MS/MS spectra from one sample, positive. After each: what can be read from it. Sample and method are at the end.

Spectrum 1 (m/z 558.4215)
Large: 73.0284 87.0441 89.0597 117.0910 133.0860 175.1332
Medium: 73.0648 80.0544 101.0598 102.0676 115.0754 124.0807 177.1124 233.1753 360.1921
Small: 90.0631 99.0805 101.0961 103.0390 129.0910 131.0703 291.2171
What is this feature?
C27H60NO10+; most likely C27H56O10 as [M+NH4]+. No structure assigned. Confidence 0.96. It comes off at 8.3 min.

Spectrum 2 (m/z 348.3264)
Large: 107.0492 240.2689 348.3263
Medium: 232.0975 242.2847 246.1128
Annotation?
Composition C23H42NO+; not identified further. Confidence 0.99. It comes off at 9.6 min.
Structure candidates for C23H42NO [M]+, most likely first: CCCCCCCCCCCCCC[N+](C)(C)Cc1cccc(O)c1 (in silico) 0.08; CCCCCCCCCCCCCC[N+](C)(C)C(O)c1ccccc1 (in silico) 0.04; something else 0.88

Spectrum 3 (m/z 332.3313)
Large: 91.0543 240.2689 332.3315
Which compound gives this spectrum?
[M]+ of C23H42N: Benzyl-dimethyl-tetradecylammonium, CCCCCCCCCCCCCC[N+](C)(C)Cc1ccccc1, or an isomer much like it. Confidence 0.97. It comes off at 9.8 min.
Structure candidates for C23H42N [M]+, most likely first: Benzyl-dimethyl-tetradecylammonium, CCCCCCCCCCCCCC[N+](C)(C)Cc1ccccc1 0.97; something else 0.03

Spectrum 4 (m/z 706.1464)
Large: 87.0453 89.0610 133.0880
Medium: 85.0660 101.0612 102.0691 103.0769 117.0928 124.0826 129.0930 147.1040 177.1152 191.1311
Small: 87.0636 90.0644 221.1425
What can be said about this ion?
No confident match or formula. It comes off at 9.2 min.

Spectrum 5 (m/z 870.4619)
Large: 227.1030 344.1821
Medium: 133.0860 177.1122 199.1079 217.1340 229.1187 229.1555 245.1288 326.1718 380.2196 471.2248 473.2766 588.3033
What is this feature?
No confident match or formula. It comes off at 8.1 min.

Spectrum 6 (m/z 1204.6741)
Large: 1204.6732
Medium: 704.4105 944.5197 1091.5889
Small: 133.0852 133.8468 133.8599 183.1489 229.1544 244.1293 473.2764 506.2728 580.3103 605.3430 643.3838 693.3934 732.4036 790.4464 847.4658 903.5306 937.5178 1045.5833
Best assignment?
Unknown. It comes off at 7.3 min.

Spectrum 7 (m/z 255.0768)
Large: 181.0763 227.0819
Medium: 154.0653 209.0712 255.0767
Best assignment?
C14H11N2O3+; most likely C14H10N2O3 as [M+H]+. No structure assigned. Confidence 0.99. It comes off at 7.0 min.
Structure candidates for C14H10N2O3 [M+H]+, most likely first: O=C(O)c1cc2c([nH]c3ccccc32)c(C=CO)n1 (in silico) 0.06; 9H-Pyrido(3,4-b)indole-3-carboxylic acid, 1-acetyl-, CC(=O)c1nc(C(=O)O)cc2c1[nH]c1ccccc12 0.06; 5-methyl-4-oxo-1H-1,10-phenanthroline-2-carboxylic acid, Cc1cc2cccnc2c2[nH]c(C(=O)O)cc(=O)c12 0.03; something else 0.85

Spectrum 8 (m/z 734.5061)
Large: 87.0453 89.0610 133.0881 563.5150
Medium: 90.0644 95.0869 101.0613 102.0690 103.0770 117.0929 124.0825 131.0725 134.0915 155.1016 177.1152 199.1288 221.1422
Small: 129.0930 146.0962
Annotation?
Unknown. It comes off at 9.7 min.

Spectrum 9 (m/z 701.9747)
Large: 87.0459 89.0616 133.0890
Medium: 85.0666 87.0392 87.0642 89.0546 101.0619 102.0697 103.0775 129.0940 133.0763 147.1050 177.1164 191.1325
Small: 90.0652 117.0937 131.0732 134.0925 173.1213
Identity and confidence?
No annotation. It comes off at 9.4 min.

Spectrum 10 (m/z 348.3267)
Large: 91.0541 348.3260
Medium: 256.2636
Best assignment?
C23H42NO+; most likely C23H42NO as [M]+. No structure assigned. Confidence 0.90. It comes off at 8.1 min.
Structure candidates for C23H42NO [M]+, most likely first: CCCCCCCCCCCCC(O)C[N+](C)(C)Cc1ccccc1 (in silico) 0.16; something else 0.84

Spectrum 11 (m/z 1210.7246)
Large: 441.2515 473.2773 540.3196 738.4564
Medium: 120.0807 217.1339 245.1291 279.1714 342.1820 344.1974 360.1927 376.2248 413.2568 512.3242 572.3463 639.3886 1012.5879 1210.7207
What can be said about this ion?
No confident match or formula. It comes off at 7.2 min.

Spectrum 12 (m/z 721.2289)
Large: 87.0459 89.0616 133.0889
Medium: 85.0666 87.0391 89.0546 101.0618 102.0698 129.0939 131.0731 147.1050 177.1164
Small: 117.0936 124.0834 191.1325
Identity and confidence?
Not annotated. It comes off at 8.9 min.

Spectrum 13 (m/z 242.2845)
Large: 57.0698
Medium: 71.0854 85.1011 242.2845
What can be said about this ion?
Composition C16H36N+; not identified further. Confidence 1.00. It comes off at 9.7 min.

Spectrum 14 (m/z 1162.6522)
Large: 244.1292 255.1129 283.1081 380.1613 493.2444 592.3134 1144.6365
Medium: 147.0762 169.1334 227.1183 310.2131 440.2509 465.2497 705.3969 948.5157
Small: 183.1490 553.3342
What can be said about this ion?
No confident match or formula. It comes off at 7.4 min.

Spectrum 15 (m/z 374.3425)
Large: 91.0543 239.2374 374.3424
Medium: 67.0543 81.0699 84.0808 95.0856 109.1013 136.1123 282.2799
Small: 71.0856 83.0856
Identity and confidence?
C25H44NO+; most likely C25H44NO as [M]+. No structure assigned. Likely class: Benzene and substituted derivatives. Confidence 0.89. It comes off at 9.5 min.
Structure candidates for C25H44NO [M]+, most likely first: CCCCCCCCCCCC(=O)CCCC[N+](C)(C)Cc1ccccc1 (in silico) 0.15; CCCCCCCCCCCCC(=O)CCC[N+](C)(C)Cc1ccccc1 (in silico) 0.06; something else 0.79

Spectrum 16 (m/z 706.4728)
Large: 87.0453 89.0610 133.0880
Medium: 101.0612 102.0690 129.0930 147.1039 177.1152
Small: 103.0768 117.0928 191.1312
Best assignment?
Not annotated. It comes off at 8.3 min.

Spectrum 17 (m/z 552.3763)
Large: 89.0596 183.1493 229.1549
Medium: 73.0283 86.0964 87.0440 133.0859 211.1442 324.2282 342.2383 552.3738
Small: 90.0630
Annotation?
C28H50N5O6+; most likely C28H49N5O6 as [M+H]+. No structure assigned. Confidence 0.95. It comes off at 6.8 min.
Structure candidates for C28H49N5O6 [M+H]+, most likely first: CC(C)CC(N)C(=O)N1CCCC1C(=O)NC(CC(C)C)C(=O)N1CCCC1C(=O)NC(CC(C)C)C(=O)O 0.33; CCC(C)C(N)C(=O)N1CCCC1C(=O)NC(C(=O)N1CCCC1C(=O)NC(C(=O)O)C(C)CC)C(C)CC (in silico) 0.10; something else 0.57

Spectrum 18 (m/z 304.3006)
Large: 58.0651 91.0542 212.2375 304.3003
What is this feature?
[M]+ of C21H38N: Benzododecinium, CCCCCCCCCCCC[N+](C)(C)Cc1ccccc1, or an isomer much like it. Confidence 0.97. It comes off at 9.4 min.
Structure candidates for C21H38N [M]+, most likely first: Benzododecinium, CCCCCCCCCCCC[N+](C)(C)Cc1ccccc1 0.97; something else 0.03

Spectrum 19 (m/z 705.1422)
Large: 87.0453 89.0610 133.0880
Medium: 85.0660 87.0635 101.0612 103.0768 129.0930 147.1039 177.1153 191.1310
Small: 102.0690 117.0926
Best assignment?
No annotation. It comes off at 9.2 min.

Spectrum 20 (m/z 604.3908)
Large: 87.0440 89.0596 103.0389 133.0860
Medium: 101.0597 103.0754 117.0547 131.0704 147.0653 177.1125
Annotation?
C27H58NO13+; most likely C27H54O13 as [M+NH4]+. No structure assigned. Confidence 0.96. It comes off at 7.3 min.
Structure candidates for C27H54O13 [M+NH4]+, most likely first: COCCOCCOCCOCCOCCOCCOCCOCCOCCOCCOCC(=O)OC(C)(C)C 0.10; something else 0.90

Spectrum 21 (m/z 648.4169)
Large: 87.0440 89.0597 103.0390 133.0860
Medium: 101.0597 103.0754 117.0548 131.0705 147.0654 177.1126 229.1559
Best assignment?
C29H62NO14+; most likely C29H58O14 as [M+NH4]+. No structure assigned. Confidence 0.99. It comes off at 7.3 min.
Structure candidates for C29H58O14 [M+NH4]+, most likely first: COCCOCCOCCOCCOCCOCCOCCOCCOCCOCCOCCOCC(=O)OC(C)(C)C 0.18; COC(=O)CCOCCOCCOCCOCCOCCOCCOCCOCCOCCOCCOCCOC(C)C 0.10; something else 0.72

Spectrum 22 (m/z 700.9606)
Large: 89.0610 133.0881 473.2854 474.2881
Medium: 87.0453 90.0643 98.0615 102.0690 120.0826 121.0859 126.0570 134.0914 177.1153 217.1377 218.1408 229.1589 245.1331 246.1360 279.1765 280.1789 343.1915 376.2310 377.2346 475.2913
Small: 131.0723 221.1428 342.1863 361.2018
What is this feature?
Not annotated. It comes off at 7.1 min.

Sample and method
Species: Escherichia coli
Acquired on: Orbitrap ID-X
Method: Orbitrap ID-X LC-MS/MS
Medium: LB
Extract: XAD resin
Project: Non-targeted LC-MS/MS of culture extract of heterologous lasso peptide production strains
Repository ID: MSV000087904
